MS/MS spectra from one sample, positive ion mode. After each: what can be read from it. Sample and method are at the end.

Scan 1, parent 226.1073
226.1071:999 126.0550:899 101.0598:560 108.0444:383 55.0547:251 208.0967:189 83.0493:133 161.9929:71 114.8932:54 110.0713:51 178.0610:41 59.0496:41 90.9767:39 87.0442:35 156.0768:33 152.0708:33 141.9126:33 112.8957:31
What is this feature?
C11H16NO4+; most likely C11H15NO4 as [M+H]+. No structure assigned. Elutes at 16 s.
Structure candidates for C11H15NO4 [M+H]+, most likely first: 5-(3-hydroxy-2-methyl-4-oxo-1-pyridinyl)pentanoic acid, Cc1c(O)c(=O)ccn1CCCCC(=O)O (23%) | other (77%)
Assigned peaks: m/z 226.1071 precursor | m/z 208.0967 C11H14NO3+ | m/z 126.0550 C6H8NO2+ | m/z 108.0444 C6H6NO+ | m/z 101.0598 C5H9O2+ | m/z 83.0493 C5H7O+ | m/z 59.0496 C3H7O+ | m/z 55.0547 C4H7+

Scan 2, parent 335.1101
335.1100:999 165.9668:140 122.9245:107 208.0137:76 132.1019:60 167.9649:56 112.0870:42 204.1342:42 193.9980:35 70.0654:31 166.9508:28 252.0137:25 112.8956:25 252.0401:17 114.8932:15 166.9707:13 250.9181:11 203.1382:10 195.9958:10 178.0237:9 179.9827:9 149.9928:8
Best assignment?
Unassigned. Elutes at 18 s.

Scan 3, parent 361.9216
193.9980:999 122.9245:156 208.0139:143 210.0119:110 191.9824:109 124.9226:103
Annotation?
No annotation. Elutes at 17 s.

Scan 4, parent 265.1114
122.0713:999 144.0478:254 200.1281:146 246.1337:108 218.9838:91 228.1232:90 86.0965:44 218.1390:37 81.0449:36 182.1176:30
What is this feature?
Composition C12H17N4OS+; not identified further. Elutes at 20 s.
Assigned peaks: m/z 144.0478 C6H10NOS+ | m/z 122.0713 C6H8N3+ | m/z 86.0965 C5H12N+

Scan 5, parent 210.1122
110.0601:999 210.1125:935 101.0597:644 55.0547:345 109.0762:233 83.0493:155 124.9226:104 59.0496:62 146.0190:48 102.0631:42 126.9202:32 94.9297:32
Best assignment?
Composition C11H16NO3+; not identified further. Elutes at 16 s.
Structure candidates for C11H15NO3 [M+H]+, most likely first: 5-(4-methyl-2-oxo-1-pyridinyl)pentanoic acid, Cc1ccn(CCCCC(=O)O)c(=O)c1 (6%) | 5-(3-methyl-2-oxo-1-pyridinyl)pentanoic acid, Cc1cccn(CCCCC(=O)O)c1=O (4%) | other (90%)
Assigned peaks: m/z 210.1125 precursor | m/z 110.0601 C6H8NO+ | m/z 101.0597 C5H9O2+ | m/z 83.0493 C5H7O+ | m/z 59.0496 C3H7O+ | m/z 55.0547 C4H7+

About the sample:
Organism or sample type: Homo sapiens
Instrument: Q Exactive
Study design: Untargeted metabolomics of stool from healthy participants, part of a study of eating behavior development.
Clinical group: healthy
Material: stool
Extract: ethanol-water (9:1)
Method: C18 RP-UHPLC, Q Exactive, positive mode
Project: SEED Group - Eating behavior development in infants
